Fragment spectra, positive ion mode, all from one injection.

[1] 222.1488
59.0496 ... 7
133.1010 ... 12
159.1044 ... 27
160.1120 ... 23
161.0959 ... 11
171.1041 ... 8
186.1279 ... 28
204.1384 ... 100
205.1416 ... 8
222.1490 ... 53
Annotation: Composition C13H20NO2+; not identified further. Likely class: Organooxygen compounds. Confidence 1.00. Elutes at 2.7 min.
Peak formulas, by exact mass: 59.0496 = C3H7O+ (C10H13NO lost); 133.1010 = C10H13+ (C3H7NO2 lost); 159.1044 = C11H13N+•; 160.1120 = C11H14N+ (C2H6O2 lost); 161.0959 = C11H13O+ (C2H7NO lost); 186.1279 = C13H16N+ (2 H2O lost); 204.1384 = C13H18NO+ (H2O lost); 222.1490 = precursor

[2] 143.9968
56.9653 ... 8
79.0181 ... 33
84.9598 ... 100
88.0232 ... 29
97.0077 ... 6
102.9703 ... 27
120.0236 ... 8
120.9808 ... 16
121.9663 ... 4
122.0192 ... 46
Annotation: Unknown. Elutes at 2.8 min.

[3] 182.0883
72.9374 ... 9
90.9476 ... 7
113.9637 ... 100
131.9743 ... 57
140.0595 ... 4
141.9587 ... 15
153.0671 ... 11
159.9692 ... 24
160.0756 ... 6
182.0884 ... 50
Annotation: Not annotated. Elutes at 2.9 min.

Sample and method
Sample origin: Homo sapiens
Mass spectrometer: Q Exactive
Preparation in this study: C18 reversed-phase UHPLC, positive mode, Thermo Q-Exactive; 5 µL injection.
Sample: time: 19:00; method: C18 reversed-phase, positive mode, Q Exactive
Dataset: SEED - - part 1 Jan 2018
Keywords: SEED, Human
